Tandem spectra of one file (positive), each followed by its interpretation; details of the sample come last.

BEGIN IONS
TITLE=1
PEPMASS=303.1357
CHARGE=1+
257.1288 999 C15H17N2O2+ (CH2O2 lost)
229.1339 237 C14H17N2O+ (C2H2O3 lost)
285.1243 122 C16H17N2O3+ (H2O lost)
303.1353 121 precursor
258.1099 102
258.1328 50
259.1449 31
212.1069 31
243.1135 28
214.1237 28
229.0985 26
123.0437 21
173.0703 21
230.1173 21
END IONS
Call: C16H19N2O4+; most likely C16H18N2O4 as [M+H]+. No structure assigned. Eluted at 3.5 min.
Ranked candidates for C16H18N2O4 [M+H]+: C=CC1=C(C)C(=CC2=C(C)C(CCC(=O)O)C(=O)N2)NC1=O (0.10); CCC1=C(C)C(=O)NC1=CC1=NC(=O)C(CCC(=O)O)=C1C (in silico) (0.07); other (0.83)

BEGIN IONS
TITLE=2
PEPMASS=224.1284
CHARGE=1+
224.1283 999 precursor
81.0703 156 C6H9+
165.0547 128 C9H9O3+ (C3H9N lost)
93.0705 124 C7H9+
95.0857 118 C7H11+
95.0495 97 C6H7O+
155.1498 83
202.1035 80
87.0918 79
56.9656 55
END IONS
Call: Ion formula C12H18NO3+; adduct and structure open. Eluted at 3.6 min.

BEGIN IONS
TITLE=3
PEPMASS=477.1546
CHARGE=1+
423.1234 999 C27H19O5+ (3 H2O lost)
424.1267 173
441.1331 164 C27H21O6+ (2 H2O lost)
459.1455 140 C27H23O7+ (H2O lost)
413.1382 118 C26H21O5+ (CH2O2 + H2O lost)
395.1288 108 C26H19O4+ (CH6O4 lost)
381.1125 77 C25H17O4+ (C2H8O4 lost)
251.0707 75 C16H11O3+
353.1174 46 C24H17O3+
325.1222 27
405.1120 27
252.0794 25
367.1319 24
387.1020 24
123.0426 24
253.0850 22
371.1282 21
377.1175 21
END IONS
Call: C27H25O8+; most likely C27H24O8 as [M+H]+. No structure assigned. Eluted at 3.6 min.

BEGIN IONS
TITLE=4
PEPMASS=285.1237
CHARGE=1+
285.1239 999 precursor
257.1287 420 C15H17N2O2+ (CO lost)
243.1132 394 C14H15N2O2+ (C2H2O lost)
215.0822 105 C12H11N2O2+ (C4H6O lost)
228.0897 82 C13H12N2O2+•
229.0975 75 C13H13N2O2+ (C3H4O lost)
212.1075 69 C14H14NO+ (C2H3NO2 lost)
229.1340 53 C14H17N2O+ (C2O2 lost)
200.1083 46 C13H14NO+ (C3H3NO2 lost)
214.1246 43
240.1022 41 C15H14NO2+ (CH3NO lost)
123.0439 38 C7H7O2+
258.1333 32
215.1177 31 C13H15N2O+ (C3H2O2 lost)
267.1011 27
206.0760 24
245.0349 24
213.0661 24 C12H9N2O2+ (C4H8O lost)
214.2271 22
104.8611 20
66.0744 18
END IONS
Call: Ion formula C16H17N2O3+; adduct and structure open. Eluted at 3.6 min.
Ranked candidates for C16H16N2O3 [M+H]+: CCCc1cc(=O)[nH]c2c1C(=O)C1=C(NC=CC1C)C2=O (0.06); CCC1=C(C)C(=O)n2c1cc1c(C)c(C=O)c(C)n1c2=O (0.04); other (0.90)

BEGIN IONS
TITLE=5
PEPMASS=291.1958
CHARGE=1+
291.1952 999 precursor
273.1855 284 C18H25O2+ (H2O lost)
107.0494 158 C7H7O+
119.0857 152 C9H11+
81.0702 145 C6H9+
149.0961 135 C10H13O+
135.0809 119 C9H11O+
147.0802 116 C10H11O+
131.0854 115 C10H11+
145.1011 113 C11H13+
93.0698 108 C7H9+
109.0647 100 C7H9O+
121.0647 90 C8H9O+
105.0699 89 C8H9+
67.0546 88 C5H7+
107.0853 87 C8H11+
57.0339 85 C3H5O+
95.0854 84 C7H11+
79.0544 80 C6H7+
161.0961 77 C11H13O+
109.1010 77 C8H13+
159.1167 70 C12H15+
219.1385 70
91.0544 66 C7H7+
121.1010 61 C9H13+
123.0804 61 C8H11O+
55.0547 59 C4H7+
99.0804 52 C6H11O+
END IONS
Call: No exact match. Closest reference: FA 18:4;O ([M+H-H2O]+ 275.2006), shifted by +15.9949 (+O). That gives C18H27O3+. The link is tentative. Eluted at 3.6 min.

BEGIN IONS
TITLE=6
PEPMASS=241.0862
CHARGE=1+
241.0865 999 precursor
147.0442 917 C9H7O2+ (C6H6O lost)
199.0754 558 C13H11O2+ (C2H2O lost)
119.0493 344 C8H7O+
213.0913 301 C14H13O2+ (CO lost)
195.0809 112 C14H11O+ (CH2O2 lost)
107.0493 47 C7H7O+
223.0752 45 C15H11O2+ (H2O lost)
148.0475 38
91.0541 30
167.0853 25
120.0518 25
214.0943 24
185.0488 20
END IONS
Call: C15H13O3+; most likely C15H12O3 as [M+H]+. No structure assigned. Eluted at 3.6 min.
Ranked candidates for C15H12O3 [M+H]+: 2,3-bis(4-hydroxyphenyl)prop-2-enal, O=CC(=Cc1ccc(O)cc1)c1ccc(O)cc1 (0.06); 3,3-bis(4-hydroxyphenyl)prop-2-enal, O=CC=C(c1ccc(O)cc1)c1ccc(O)cc1 (0.03); 3-(4-hydroxyphenyl)-1H-isochromen-7-ol, Oc1ccc(C2=Cc3ccc(O)cc3CO2)cc1 (0.03); other (0.88)

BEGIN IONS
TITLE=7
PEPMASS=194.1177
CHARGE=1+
194.1178 999 precursor
135.0442 715 C8H7O2+ (C3H9N lost)
58.0657 163 C3H8N+
84.9597 58
189.0437 56
107.0492 34 C7H7O+ (C4H9NO lost)
171.0334 32
56.9654 31
135.1171 27
95.0858 24
93.0701 22
81.0701 21
177.0704 20
69.9850 19
91.8673 19
77.0725 16
107.0856 16
77.0102 16
END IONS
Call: Ion formula C11H16NO2+; adduct and structure open. Eluted at 3.6 min.
Ranked candidates for C11H16NO2 [M]+: (4-carboxyphenyl)methyl-trimethylazanium, C[N+](C)(C)Cc1ccc(C(=O)O)cc1 (0.30); other (0.70)

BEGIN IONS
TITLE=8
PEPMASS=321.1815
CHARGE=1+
168.1022 999 C9H14NO2+
150.0916 759 C9H12NO+
108.0809 585 C7H10N+
178.0865 485 C10H12NO2+
126.0915 411 C7H12NO+
275.1755 260 C16H23N2O2+ (CH2O2 lost)
196.0970 225 C10H14NO3+
303.1709 218 C17H23N2O3+ (H2O lost)
83.0858 206 C6H11+
136.0759 180 C8H10NO+
55.0549 99 C4H7+
321.1794 72 precursor
233.1648 58 C14H21N2O+ (C3H4O3 lost)
293.1857 53 C16H25N2O3+ (CO lost)
261.1605 43 C15H21N2O2+ (C2H4O2 lost)
134.0966 40 C9H12N+
169.1057 35
151.0948 32
285.1593 28
179.0903 25
127.0944 20
END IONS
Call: C17H25N2O4+; most likely C17H24N2O4 as [M+H]+. No structure assigned. Eluted at 3.6 min.

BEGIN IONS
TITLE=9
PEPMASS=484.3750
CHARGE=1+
484.3745 999 precursor
86.0966 504 C5H12N+
216.2072 481 C11H26N3O+
114.0914 421 C6H12NO+
199.1808 344 C11H23N2O+
466.3642 189 C26H48N3O4+ (H2O lost)
72.0812 88 C4H10N+
110.0719 88 C5H8N3+
140.1434 83 C9H18N+
407.3268 66 C24H43N2O3+ (C2H7NO2 lost)
140.0683 63
131.1183 57 C6H15N2O+
467.3711 50
336.2542 45 C20H34NO3+
156.0767 41 C6H10N3O2+
81.0702 38 C6H9+
185.8111 36
124.0030 35
477.9337 35
END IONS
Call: Tentative composition C26H50N3O5+. Eluted at 3.7 min.

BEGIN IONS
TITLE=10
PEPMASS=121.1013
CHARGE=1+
93.0700 999 C7H9+ (C2H4 lost)
121.1013 714 precursor
79.0545 576 C6H7+ (C3H6 lost)
67.0547 178 C5H7+ (C4H6 lost)
91.0543 89 C7H7+ (C2H6 lost)
105.0701 75 C8H9+ (CH4 lost)
55.0548 72 C4H7+ (C5H6 lost)
97.0078 59
94.0732 39
95.0493 35
119.0855 21
80.0579 20
END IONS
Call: Ion formula C9H13+; adduct and structure open. May be an in-source fragment. Eluted at 3.7 min.

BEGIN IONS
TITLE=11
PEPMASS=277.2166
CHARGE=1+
277.2162 999 precursor
135.1169 461 C10H15+
121.1013 454 C9H13+
107.0855 396 C8H11+
95.0856 280 C7H11+
93.0701 280 C7H9+
149.1328 273 C11H17+
79.0545 205 C6H7+
81.0702 198 C6H9+
67.0547 177 C5H7+
83.0858 139 C6H11+
147.1170 122 C11H15+
69.0702 116 C5H9+
109.1016 110 C8H13+
105.0701 100 C8H9+
133.1011 99 C10H13+
161.1336 83 C12H17+
159.1174 82 C12H15+
260.2384 74
91.0543 73 C7H7+
173.0119 64
97.1015 61 C7H13+
END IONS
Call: Ion formula C18H29O2+; adduct and structure open. Eluted at 3.8 min.

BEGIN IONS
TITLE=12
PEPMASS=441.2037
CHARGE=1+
177.0550 999 C10H9O3+ feruloyl acylium
145.0289 273 C9H5O2+
265.1546 213 C14H21N2O3+
248.1285 81 C14H18NO3+
255.2849 75
166.0929 63
271.6962 60
END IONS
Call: [M+H]+ of C24H28N2O6: Diferuloyl putrescine, COc1cc(C=CC(=O)NCCCCNC(=O)C=Cc2ccc(O)c(OC)c2)ccc1O. Likely class: Cinnamic acids and derivatives. Eluted at 3.8 min.
Ranked candidates for C24H28N2O6 [M+H]+: Diferuloyl putrescine, COc1cc(C=CC(=O)NCCCCNC(=O)C=Cc2ccc(O)c(OC)c2)ccc1O (0.93); other (0.07)

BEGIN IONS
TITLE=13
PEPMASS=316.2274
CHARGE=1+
316.2274 999 precursor
216.1749 210 C15H22N+
101.0599 49 C5H9O2+
55.0549 34 C4H7+
134.0965 18 C9H12N+
83.0494 17 C5H7O+
91.8682 17
217.1768 15
238.7325 14
145.0895 14
66.9693 10
END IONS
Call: Ion formula C20H30NO2+; adduct and structure open. Eluted at 3.8 min.

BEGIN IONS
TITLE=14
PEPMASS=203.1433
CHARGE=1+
203.1434 999 precursor
185.1338 225 C14H17+ (H2O lost)
175.1486 196 C13H19+ (CO lost)
119.0857 131 C9H11+ (C5H8O lost)
143.0857 101 C11H11+ (C3H8O lost)
93.0701 81 C7H9+
133.1018 77 C10H13+ (C4H6O lost)
95.0857 75 C7H11+
117.0701 74 C9H9+ (C5H10O lost)
159.1173 72 C12H15+ (C2H4O lost)
91.0546 63 C7H7+
129.0698 60 C10H9+ (C4H10O lost)
105.0703 53 C8H9+ (C6H10O lost)
178.0910 51
157.1017 48 C12H13+ (C2H6O lost)
81.0704 43 C6H9+
169.1254 43
91.0395 42
161.1325 40 C12H17+ (C2H2O lost)
145.8093 40
67.0547 39 C5H7+
121.0652 36 C8H9O+ (C6H10 lost)
51.0117 31
END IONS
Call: Ion formula C14H19O+; adduct and structure open. Eluted at 3.8 min.

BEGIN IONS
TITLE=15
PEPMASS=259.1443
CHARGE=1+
259.1451 999 precursor
231.1496 846 C14H19N2O+ (CO lost)
122.0602 144 C7H8NO+
214.1230 91 C14H16NO+ (CH3NO lost)
232.1328 85 C14H18NO2+ (HCN lost)
231.1285 77
189.1030 64 C11H13N2O+ (C4H6O lost)
91.8669 52
216.1385 49 C14H18NO+ (HNCO lost)
164.0701 48 C9H10NO2+ (C6H9N lost)
203.1180 48 C12H15N2O+ (C3H4O lost)
67.0545 44 C5H7+
214.1448 37
END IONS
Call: Ion formula C15H19N2O2+; adduct and structure open. Eluted at 3.9 min.

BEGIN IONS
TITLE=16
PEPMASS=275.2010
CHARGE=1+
275.2012 999 precursor
105.0700 240 C8H9+
133.1012 226 C10H13+
147.1172 219 C11H15+
119.0857 203 C9H11+
145.1013 140 C11H13+
91.0542 135 C7H7+
95.0858 118 C7H11+
81.0701 102 C6H9+
161.1330 97 C12H17+
67.0547 90 C5H7+
159.1174 84 C12H15+
257.1901 80 C18H25O+ (H2O lost)
121.1012 77 C9H13+
107.0858 75 C8H11+
83.0857 70 C6H11+
131.0859 67 C10H11+
150.0913 64
79.0544 60 C6H7+
239.1797 58 C18H23+ (2 H2O lost)
149.0962 53 C10H13O+
173.1329 53 C13H17+
69.0703 52 C5H9+
93.0699 49 C7H9+
111.0810 39 C7H11O+
171.1168 35 C13H15+
165.1271 32 C11H17O+
161.0956 32 C11H13O+
END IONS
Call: Ion formula C18H27O2+; adduct and structure open. Likely class: Fatty Acyls. Eluted at 4.0 min.

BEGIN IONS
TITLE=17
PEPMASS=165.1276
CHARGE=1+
165.1276 999 precursor
147.1170 628 C11H15+ (H2O lost)
121.1015 345 C9H13+ (C2H4O lost)
119.0856 335 C9H11+ (C2H6O lost)
105.0701 311 C8H9+ (C3H8O lost)
81.0703 251 C6H9+ (C5H8O lost)
93.0702 239 C7H9+ (C4H8O lost)
91.0545 189 C7H7+ (C4H10O lost)
107.0857 180 C8H11+ (C3H6O lost)
95.0857 164 C7H11+ (C4H6O lost)
67.0547 153 C5H7+ (C6H10O lost)
109.0650 135 C7H9O+ (C4H8 lost)
79.0545 126 C6H7+ (C5H10O lost)
95.0495 115 C6H7O+ (C5H10 lost)
123.0802 114 C8H11O+ (C3H6 lost)
123.1163 80 C9H15+ (C2H2O lost)
141.9776 79
148.1200 76
97.0649 73 C6H9O+ (C5H8 lost)
142.9671 65
120.0808 62
142.0257 60
137.0967 55 C9H13O+ (C2H4 lost)
109.1014 50 C8H13+ (C3H4O lost)
147.0444 47
56.9652 43
END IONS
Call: Ion formula C11H17O+; adduct and structure open. Likely class: Organooxygen compounds. Eluted at 4.0 min.

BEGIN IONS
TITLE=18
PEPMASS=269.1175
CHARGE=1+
175.0756 999 C11H11O2+ (C6H6O lost)
269.1170 514 precursor
251.1070 303 C17H15O2+ (H2O lost)
121.0649 105 C8H9O+
176.0785 90
107.0492 90 C7H7O+
227.1073 49 C15H15O2+ (C2H2O lost)
133.0651 44 C9H9O+
147.0811 40
252.1099 36
153.8368 32
83.0864 31
71.0835 29
END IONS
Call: Ion formula C17H17O3+; adduct and structure open. Eluted at 4.0 min.

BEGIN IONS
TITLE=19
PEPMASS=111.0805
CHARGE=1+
111.0806 999 precursor
55.0548 799 C4H7+ (C3H4O lost)
87.0043 463
70.9422 373
83.0858 265 C6H11+ (CO lost)
93.0699 194 C7H9+ (H2O lost)
88.0046 187
88.9526 120
91.0543 114
77.9990 100
55.0184 93 C3H3O+ (C4H8 lost)
69.0703 92 C5H9+ (C2H2O lost)
67.0547 87 C5H7+ (C2H4O lost)
56.9654 72
97.0095 66
96.0093 50
70.9457 47
69.9346 38
95.0495 37 C6H7O+ (CH4 lost)
83.0496 35 C5H7O+ (C2H4 lost)
91.8649 32
79.0545 28
82.0736 26
61.9198 22
END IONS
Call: Ion formula C7H11O+; adduct and structure open. Eluted at 4.0 min.

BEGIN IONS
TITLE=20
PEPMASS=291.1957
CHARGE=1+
291.1955 999 precursor
273.1844 348 C18H25O2+ (H2O lost)
81.0702 324 C6H9+
149.0964 220 C10H13O+
95.0856 198 C7H11+
135.0802 173 C9H11O+
133.1009 167 C10H13+
93.0700 140 C7H9+
147.0801 139 C10H11O+
69.0703 136 C5H9+
67.0547 134 C5H7+
119.0854 133 C9H11+
131.0857 127 C10H11+
107.0858 123 C8H11+
161.0965 122 C11H13O+
107.0491 120 C7H7O+
109.1010 120 C8H13+
83.0856 116 C6H11+
105.0701 116 C8H9+
91.0546 105 C7H7+
157.1012 103 C12H13+
55.0549 96 C4H7+
121.1012 95 C9H13+
171.1165 93 C13H15+
145.1014 92 C11H13+
109.0651 87 C7H9O+
147.1170 84 C11H15+
79.0544 84 C6H7+
END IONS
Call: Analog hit: FA 18:3;O | [M+H-H2O]+ | delta +13.9793 | +O -H2. Ion formula C18H27O3+. The scaffold is a hypothesis. Eluted at 4.1 min.

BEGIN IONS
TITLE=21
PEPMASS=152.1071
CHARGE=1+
152.1072 999 precursor
96.0809 243 C6H10N+ (C3H4O lost)
124.1122 115 C8H14N+ (CO lost)
135.1170 78
69.0703 75 C5H9+ (C4H5NO lost)
107.0858 74 C8H11+ (CH3NO lost)
93.0701 48 C7H9+ (C2H5NO lost)
95.0856 36 C7H11+ (C2H3NO lost)
56.9654 33
97.0650 31 C6H9O+ (C3H5N lost)
81.0702 30 C6H9+ (C3H5NO lost)
95.0731 30
109.1013 27 C8H13+ (HNCO lost)
137.0836 22
111.0805 22 C7H11O+ (C2H3N lost)
67.0546 21 C5H7+ (C4H7NO lost)
83.0858 20 C6H11+ (C3H3NO lost)
79.0547 19 C6H7+ (C3H7NO lost)
129.9787 15
95.0492 15 C6H7O+ (C3H7N lost)
70.9424 15
111.9684 14
55.0550 13 C4H7+ (C5H7NO lost)
109.0890 13
94.0654 12 C6H8N+ (C3H6O lost)
71.0497 11 C4H7O+ (C5H7N lost)
136.0760 10 C8H10NO+ (CH4 lost)
123.0807 8
END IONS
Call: Ion formula C9H14NO+; adduct and structure open. Eluted at 4.1 min.

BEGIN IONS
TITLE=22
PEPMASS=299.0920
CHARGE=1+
239.0708 999 C15H11O3+ (C2H4O2 lost)
281.0817 220 C17H13O4+ (H2O lost)
240.0739 128
253.0855 114 C16H13O3+ (CH2O2 lost)
133.0648 110 C9H9O+
211.0755 67 C14H11O2+ (C3H4O3 lost)
107.0493 64 C7H7O+
282.0847 34
148.8533 34
109.9239 29
END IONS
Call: Ion formula C17H15O5+; adduct and structure open. Eluted at 4.2 min.

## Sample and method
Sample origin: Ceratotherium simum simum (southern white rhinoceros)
Instrument: Q Exactive
Preparation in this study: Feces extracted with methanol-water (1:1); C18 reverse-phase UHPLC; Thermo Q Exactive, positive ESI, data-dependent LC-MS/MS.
Latitude and longitude as deposited: 32.88 N, 117.23 W
Extract: methanol-water (1:1)
Sex: female
Material: feces
Setting: zoo
Method: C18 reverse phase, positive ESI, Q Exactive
Health: healthy
Data set: SD Zoo - Rhino fecal samples 2019
